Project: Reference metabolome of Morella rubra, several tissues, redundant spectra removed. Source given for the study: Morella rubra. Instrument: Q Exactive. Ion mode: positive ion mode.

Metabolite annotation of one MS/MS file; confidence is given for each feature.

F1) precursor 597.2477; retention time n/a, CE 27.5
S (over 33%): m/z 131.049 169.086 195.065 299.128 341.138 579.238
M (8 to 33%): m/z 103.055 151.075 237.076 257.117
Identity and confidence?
Ion C36H37O8+, likely [M+H]+ of C36H36O8; structure open. Class: Benzene and substituted derivatives. (p = 0.93).
Candidates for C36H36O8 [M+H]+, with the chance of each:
  CC1=C(O)C(C)(C)C(=O)C(C(=O)C2C(c3ccccc3)C(C(=O)C3=C(O)C(C)=C(O)C(C)(C)C3=O)C2c2ccccc2)=C1O (in silico) (0.14)
  alpha-Diceroptene, COC1=CC(O)=C(C(=O)C2C(c3ccccc3)C(C(=O)C3=C(O)C=C(OC)C(C)(C)C3=O)C2c2ccccc2)C(=O)C1(C)C (0.10)
  not listed (0.76)
Peak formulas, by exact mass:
  103.055 C8H7+
  131.049 C9H7O+
  151.075 C9H11O2+
  169.086 C9H13O3+
  195.065 C10H11O4+
  237.076 C12H13O5+
  257.117 C16H17O3+
  299.128 C18H19O4+
  341.138 C20H21O5+
  579.238 C36H35O7+ (H2O lost)

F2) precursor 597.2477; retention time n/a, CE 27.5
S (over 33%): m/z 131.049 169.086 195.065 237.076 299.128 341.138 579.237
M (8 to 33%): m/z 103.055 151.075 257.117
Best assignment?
Ion C36H37O8+, likely [M+H]+ of C36H36O8; structure open. Class: Benzene and substituted derivatives. (p = 0.93).
Candidates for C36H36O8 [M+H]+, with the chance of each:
  CC1=C(O)C(C)(C)C(=O)C(C(=O)C2C(c3ccccc3)C(C(=O)C3=C(O)C(C)=C(O)C(C)(C)C3=O)C2c2ccccc2)=C1O (in silico) (0.14)
  alpha-Diceroptene, COC1=CC(O)=C(C(=O)C2C(c3ccccc3)C(C(=O)C3=C(O)C=C(OC)C(C)(C)C3=O)C2c2ccccc2)C(=O)C1(C)C (0.10)
  not listed (0.76)
Peak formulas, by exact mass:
  103.055 C8H7+
  131.049 C9H7O+
  151.075 C9H11O2+
  169.086 C9H13O3+
  195.065 C10H11O4+
  237.076 C12H13O5+
  257.117 C16H17O3+
  299.128 C18H19O4+
  341.138 C20H21O5+
  579.237 C36H35O7+ (H2O lost)

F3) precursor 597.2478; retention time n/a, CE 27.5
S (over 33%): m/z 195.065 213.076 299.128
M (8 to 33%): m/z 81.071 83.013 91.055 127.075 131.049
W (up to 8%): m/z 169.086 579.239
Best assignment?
Ion C36H37O8+. It halves on fragmentation, so it may be [2M+H]+ of C18H18O4.
Peak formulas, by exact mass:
  81.071 C6H9+
  83.013 C4H3O2+
  91.055 C7H7+
  127.075 C7H11O2+
  131.049 C9H7O+
  169.086 C9H13O3+
  195.065 C10H11O4+
  213.076 C10H13O5+
  299.128 C18H19O4+
  579.239 C36H35O7+ (H2O lost)

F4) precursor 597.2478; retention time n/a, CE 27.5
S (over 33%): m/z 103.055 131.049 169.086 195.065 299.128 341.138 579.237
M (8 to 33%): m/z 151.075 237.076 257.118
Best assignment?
Ion C36H37O8+, likely [M+H]+ of C36H36O8; structure open. Class: Benzene and substituted derivatives. (p = 0.93).
Candidates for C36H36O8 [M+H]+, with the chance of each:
  CC1=C(O)C(C)(C)C(=O)C(C(=O)C2C(c3ccccc3)C(C(=O)C3=C(O)C(C)=C(O)C(C)(C)C3=O)C2c2ccccc2)=C1O (in silico) (0.14)
  alpha-Diceroptene, COC1=CC(O)=C(C(=O)C2C(c3ccccc3)C(C(=O)C3=C(O)C=C(OC)C(C)(C)C3=O)C2c2ccccc2)C(=O)C1(C)C (0.10)
  not listed (0.76)
Peak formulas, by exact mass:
  103.055 C8H7+
  131.049 C9H7O+
  151.075 C9H11O2+
  169.086 C9H13O3+
  195.065 C10H11O4+
  237.076 C12H13O5+
  257.118 C16H17O3+
  299.128 C18H19O4+
  341.138 C20H21O5+
  579.237 C36H35O7+ (H2O lost)

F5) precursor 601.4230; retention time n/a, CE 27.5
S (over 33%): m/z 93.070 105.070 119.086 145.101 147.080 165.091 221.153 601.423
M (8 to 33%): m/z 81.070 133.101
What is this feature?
Composition C40H57O4+; not identified further. (p = 0.99).
Peak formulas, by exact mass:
  81.070 C6H9+
  93.070 C7H9+
  105.070 C8H9+
  119.086 C9H11+
  133.101 C10H13+
  145.101 C11H13+
  147.080 C10H11O+
  165.091 C10H13O2+
  221.153 C14H21O2+
  601.423 precursor

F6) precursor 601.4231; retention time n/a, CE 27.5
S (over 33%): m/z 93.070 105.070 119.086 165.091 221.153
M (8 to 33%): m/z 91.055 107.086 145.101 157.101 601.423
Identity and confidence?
Composition C40H57O4+; not identified further. (p = 0.99).
Peak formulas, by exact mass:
  91.055 C7H7+
  93.070 C7H9+
  105.070 C8H9+
  107.086 C8H11+
  119.086 C9H11+
  145.101 C11H13+
  157.101 C12H13+
  165.091 C10H13O2+
  221.153 C14H21O2+
  601.423 precursor

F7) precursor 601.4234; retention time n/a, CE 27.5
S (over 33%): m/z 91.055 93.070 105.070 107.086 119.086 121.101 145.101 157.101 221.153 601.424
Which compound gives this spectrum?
Composition C40H57O4+; not identified further. (p = 0.99).
Peak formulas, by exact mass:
  91.055 C7H7+
  93.070 C7H9+
  105.070 C8H9+
  107.086 C8H11+
  119.086 C9H11+
  121.101 C9H13+
  145.101 C11H13+
  157.101 C12H13+
  221.153 C14H21O2+
  601.424 precursor

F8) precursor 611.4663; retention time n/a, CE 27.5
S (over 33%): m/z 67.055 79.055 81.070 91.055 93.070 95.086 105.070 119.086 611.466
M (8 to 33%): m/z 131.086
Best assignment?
Composition C39H63O5+; not identified further. (p = 0.99).
Peak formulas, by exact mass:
  67.055 C5H7+
  79.055 C6H7+
  81.070 C6H9+
  91.055 C7H7+
  93.070 C7H9+
  95.086 C7H11+
  105.070 C8H9+
  119.086 C9H11+
  131.086 C10H11+
  611.466 precursor

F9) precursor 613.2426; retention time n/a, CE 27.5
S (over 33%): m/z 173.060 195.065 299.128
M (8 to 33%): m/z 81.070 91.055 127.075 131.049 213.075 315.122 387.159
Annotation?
Ion C36H37O9+, likely [M+H]+ of C36H36O9; structure open. (p = 0.93).
Peak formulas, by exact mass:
  81.070 C6H9+
  91.055 C7H7+
  127.075 C7H11O2+
  131.049 C9H7O+
  173.060 C11H9O2+
  195.065 C10H11O4+
  213.075 C10H13O5+
  299.128 C18H19O4+
  315.122 C18H19O5+
  387.159 C25H23O4+

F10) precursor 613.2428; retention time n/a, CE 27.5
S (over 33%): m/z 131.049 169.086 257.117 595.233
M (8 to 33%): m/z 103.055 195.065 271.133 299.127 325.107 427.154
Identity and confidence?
Tentative composition C36H37O9+. (p = 0.55).
Peak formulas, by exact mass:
  103.055 C8H7+
  131.049 C9H7O+
  169.086 C9H13O3+
  195.065 C10H11O4+
  257.117 C16H17O3+
  271.133 C17H19O3+
  299.127 C18H19O4+
  325.107 C19H17O5+
  427.154 C27H23O5+
  595.233 C36H35O8+ (H2O lost)

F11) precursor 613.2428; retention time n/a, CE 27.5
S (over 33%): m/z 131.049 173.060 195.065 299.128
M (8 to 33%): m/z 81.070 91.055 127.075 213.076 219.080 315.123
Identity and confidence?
Ion C36H37O9+, likely [M+H]+ of C36H36O9; structure open. (p = 0.93).
Peak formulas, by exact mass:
  81.070 C6H9+
  91.055 C7H7+
  127.075 C7H11O2+
  131.049 C9H7O+
  173.060 C11H9O2+
  195.065 C10H11O4+
  213.076 C10H13O5+
  219.080 C16H11O+
  299.128 C18H19O4+
  315.123 C18H19O5+

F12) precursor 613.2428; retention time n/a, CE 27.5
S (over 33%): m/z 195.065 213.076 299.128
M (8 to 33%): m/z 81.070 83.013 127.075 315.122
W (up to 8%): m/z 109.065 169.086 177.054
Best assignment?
Composition C36H37O9+; not identified further. (p = 0.93).
Peak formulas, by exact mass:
  81.070 C6H9+
  83.013 C4H3O2+
  109.065 C7H9O+
  127.075 C7H11O2+
  169.086 C9H13O3+
  177.054 C10H9O3+
  195.065 C10H11O4+
  213.076 C10H13O5+
  299.128 C18H19O4+
  315.122 C18H19O5+

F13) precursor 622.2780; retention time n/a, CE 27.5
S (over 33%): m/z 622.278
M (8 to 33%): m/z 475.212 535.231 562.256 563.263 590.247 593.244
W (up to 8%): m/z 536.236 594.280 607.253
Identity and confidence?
Unassigned.

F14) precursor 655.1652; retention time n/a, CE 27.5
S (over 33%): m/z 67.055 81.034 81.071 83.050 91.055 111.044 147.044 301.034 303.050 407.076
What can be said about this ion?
Ion C32H31O15+, likely [M+H]+ of C32H30O15; structure open. (p = 0.95).
Peak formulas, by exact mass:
  67.055 C5H7+
  81.034 C5H5O+
  81.071 C6H9+
  83.050 C5H7O+
  91.055 C7H7+
  111.044 C6H7O2+
  147.044 C9H7O2+
  301.034 C15H9O7+
  303.050 C15H11O7+
  407.076 C22H15O8+

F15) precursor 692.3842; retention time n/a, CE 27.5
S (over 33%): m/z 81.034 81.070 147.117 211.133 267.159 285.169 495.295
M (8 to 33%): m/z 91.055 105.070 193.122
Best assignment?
Ion C33H58NO14+, likely [M+NH4]+ of C33H54O14; structure open. (p = 0.98).
Peak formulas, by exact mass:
  81.034 C5H5O+
  81.070 C6H9+
  91.055 C7H7+
  105.070 C8H9+
  147.117 C11H15+
  193.122 C12H17O2+
  211.133 C12H19O3+
  267.159 C15H23O4+
  285.169 C15H25O5+
  495.295 C27H43O8+

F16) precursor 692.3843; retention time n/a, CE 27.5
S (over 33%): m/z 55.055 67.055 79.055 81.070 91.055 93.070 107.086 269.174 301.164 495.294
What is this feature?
Ion C33H58NO14+, likely [M+NH4]+ of C33H54O14; structure open. (p = 0.94).
Peak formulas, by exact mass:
  55.055 C4H7+
  67.055 C5H7+
  79.055 C6H7+
  81.070 C6H9+
  91.055 C7H7+
  93.070 C7H9+
  107.086 C8H11+
  269.174 C15H25O4+
  301.164 C15H25O6+

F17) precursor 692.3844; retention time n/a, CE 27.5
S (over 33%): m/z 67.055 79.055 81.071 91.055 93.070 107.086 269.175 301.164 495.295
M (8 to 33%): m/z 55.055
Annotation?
Ion C33H58NO14+, likely [M+NH4]+ of C33H54O14; structure open. (p = 0.94).
Peak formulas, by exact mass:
  55.055 C4H7+
  67.055 C5H7+
  79.055 C6H7+
  81.071 C6H9+
  91.055 C7H7+
  93.070 C7H9+
  107.086 C8H11+
  269.175 C15H25O4+
  301.164 C15H25O6+
  495.295 C27H43O8+

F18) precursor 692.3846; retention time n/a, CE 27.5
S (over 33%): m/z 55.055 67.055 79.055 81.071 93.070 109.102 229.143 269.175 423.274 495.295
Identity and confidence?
Ion C33H58NO14+, likely [M+NH4]+ of C33H54O14; structure open. (p = 0.95).
Peak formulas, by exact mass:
  55.055 C4H7+
  67.055 C5H7+
  79.055 C6H7+
  81.071 C6H9+
  93.070 C7H9+
  109.102 C8H13+
  229.143 C12H21O4+
  269.175 C15H25O4+
  423.274 C24H39O6+
  495.295 C27H43O8+

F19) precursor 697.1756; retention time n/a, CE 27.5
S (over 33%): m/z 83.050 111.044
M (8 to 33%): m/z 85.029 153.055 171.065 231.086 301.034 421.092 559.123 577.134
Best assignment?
Ion C34H33O16+, likely [M+H]+ of C34H32O16; structure open. (p = 0.98).
Peak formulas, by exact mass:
  83.050 C5H7O+
  85.029 C4H5O2+
  111.044 C6H7O2+
  153.055 C8H9O3+
  171.065 C8H11O4+
  231.086 C10H15O6+
  301.034 C15H9O7+
  421.092 C23H17O8+
  559.123 C30H23O11+
  577.134 C30H25O12+

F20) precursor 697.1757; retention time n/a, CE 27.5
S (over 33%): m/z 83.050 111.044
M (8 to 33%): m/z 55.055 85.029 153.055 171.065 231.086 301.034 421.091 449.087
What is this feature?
Ion C34H33O16+, likely [M+H]+ of C34H32O16; structure open. (p = 0.98).
Peak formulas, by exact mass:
  55.055 C4H7+
  83.050 C5H7O+
  85.029 C4H5O2+
  111.044 C6H7O2+
  153.055 C8H9O3+
  171.065 C8H11O4+
  231.086 C10H15O6+
  301.034 C15H9O7+
  421.091 C23H17O8+
  449.087 C24H17O9+

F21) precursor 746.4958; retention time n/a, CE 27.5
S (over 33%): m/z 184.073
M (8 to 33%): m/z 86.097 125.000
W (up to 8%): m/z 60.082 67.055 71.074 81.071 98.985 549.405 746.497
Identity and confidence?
No confident match or formula.

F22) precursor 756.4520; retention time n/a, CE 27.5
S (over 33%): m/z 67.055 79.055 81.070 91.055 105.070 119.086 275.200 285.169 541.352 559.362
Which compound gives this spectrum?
Ion C39H66NO13+, likely [M+NH4]+ of C39H62O13; structure open. (p = 0.92).
Peak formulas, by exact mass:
  67.055 C5H7+
  79.055 C6H7+
  81.070 C6H9+
  91.055 C7H7+
  105.070 C8H9+
  119.086 C9H11+
  275.200 C18H27O2+
  285.169 C15H25O5+
  559.362 C33H51O7+

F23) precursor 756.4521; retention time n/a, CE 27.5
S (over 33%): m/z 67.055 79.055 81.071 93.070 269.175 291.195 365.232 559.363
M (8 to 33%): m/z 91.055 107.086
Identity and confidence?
Ion C39H66NO13+, likely [M+NH4]+ of C39H62O13; structure open. (p = 0.94).
Peak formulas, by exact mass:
  67.055 C5H7+
  79.055 C6H7+
  81.071 C6H9+
  91.055 C7H7+
  93.070 C7H9+
  107.086 C8H11+
  269.175 C15H25O4+
  291.195 C18H27O3+
  365.232 C21H33O5+
  559.363 C33H51O7+

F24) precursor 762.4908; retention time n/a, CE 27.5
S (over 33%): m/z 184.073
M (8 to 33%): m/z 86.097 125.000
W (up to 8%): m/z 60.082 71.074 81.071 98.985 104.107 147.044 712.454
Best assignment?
Unknown.

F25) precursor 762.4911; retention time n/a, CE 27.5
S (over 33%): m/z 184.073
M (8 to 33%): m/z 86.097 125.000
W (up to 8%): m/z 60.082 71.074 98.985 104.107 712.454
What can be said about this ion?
Unknown.

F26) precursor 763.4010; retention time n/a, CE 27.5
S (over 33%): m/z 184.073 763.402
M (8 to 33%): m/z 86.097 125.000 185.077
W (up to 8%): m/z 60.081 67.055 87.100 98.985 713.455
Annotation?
No annotation.

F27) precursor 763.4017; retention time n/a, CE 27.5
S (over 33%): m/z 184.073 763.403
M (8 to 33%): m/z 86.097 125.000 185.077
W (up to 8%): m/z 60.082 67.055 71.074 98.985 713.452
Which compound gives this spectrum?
Unknown.

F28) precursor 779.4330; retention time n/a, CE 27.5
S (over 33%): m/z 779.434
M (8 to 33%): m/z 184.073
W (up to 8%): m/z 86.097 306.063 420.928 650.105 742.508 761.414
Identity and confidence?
No annotation.

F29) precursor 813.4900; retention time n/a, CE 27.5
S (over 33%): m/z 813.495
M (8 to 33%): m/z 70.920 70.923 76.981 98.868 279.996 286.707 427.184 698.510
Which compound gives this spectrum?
No annotation.

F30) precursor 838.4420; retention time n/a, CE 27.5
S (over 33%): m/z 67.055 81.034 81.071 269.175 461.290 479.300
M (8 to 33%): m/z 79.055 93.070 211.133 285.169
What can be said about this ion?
Ion C39H68NO18+, likely [M+NH4]+ of C39H64O18; structure open. (p = 0.93).
Peak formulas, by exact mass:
  67.055 C5H7+
  79.055 C6H7+
  81.034 C5H5O+
  81.071 C6H9+
  93.070 C7H9+
  211.133 C12H19O3+
  269.175 C15H25O4+
  285.169 C15H25O5+
  461.290 C27H41O6+
  479.300 C27H43O7+

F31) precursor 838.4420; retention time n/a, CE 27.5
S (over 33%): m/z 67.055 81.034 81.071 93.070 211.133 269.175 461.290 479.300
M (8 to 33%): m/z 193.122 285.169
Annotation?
Ion C39H68NO18+, likely [M+NH4]+ of C39H64O18; structure open. (p = 0.93).
Peak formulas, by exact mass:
  67.055 C5H7+
  81.034 C5H5O+
  81.071 C6H9+
  93.070 C7H9+
  193.122 C12H17O2+
  211.133 C12H19O3+
  269.175 C15H25O4+
  285.169 C15H25O5+
  461.290 C27H41O6+
  479.300 C27H43O7+

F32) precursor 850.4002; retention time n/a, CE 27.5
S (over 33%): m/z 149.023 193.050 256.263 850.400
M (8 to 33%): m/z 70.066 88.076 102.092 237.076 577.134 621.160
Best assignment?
Unknown.

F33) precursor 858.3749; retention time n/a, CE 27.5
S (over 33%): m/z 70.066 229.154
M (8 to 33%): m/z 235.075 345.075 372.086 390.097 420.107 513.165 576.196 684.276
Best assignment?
Not annotated.

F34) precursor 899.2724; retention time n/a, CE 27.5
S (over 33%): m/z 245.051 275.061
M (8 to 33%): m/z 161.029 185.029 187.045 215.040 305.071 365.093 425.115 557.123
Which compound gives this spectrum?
No confident match or formula.

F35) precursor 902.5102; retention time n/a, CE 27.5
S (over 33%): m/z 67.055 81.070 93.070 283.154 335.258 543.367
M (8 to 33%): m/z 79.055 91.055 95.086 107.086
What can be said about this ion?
Ion C45H76NO17+, likely [M+NH4]+ of C45H72O17; structure open. (p = 0.94).
Peak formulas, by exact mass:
  67.055 C5H7+
  79.055 C6H7+
  81.070 C6H9+
  91.055 C7H7+
  93.070 C7H9+
  95.086 C7H11+
  107.086 C8H11+
  283.154 C15H23O5+
  335.258 C21H35O3+
  543.367 C33H51O6+

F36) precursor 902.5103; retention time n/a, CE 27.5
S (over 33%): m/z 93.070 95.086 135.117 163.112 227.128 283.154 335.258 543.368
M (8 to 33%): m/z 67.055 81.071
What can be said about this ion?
Ion C45H76NO17+, likely [M+NH4]+ of C45H72O17; structure open. (p = 0.93).
Peak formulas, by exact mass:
  67.055 C5H7+
  81.071 C6H9+
  93.070 C7H9+
  95.086 C7H11+
  135.117 C10H15+
  163.112 C11H15O+
  227.128 C12H19O4+
  283.154 C15H23O5+
  335.258 C21H35O3+
  543.368 C33H51O6+
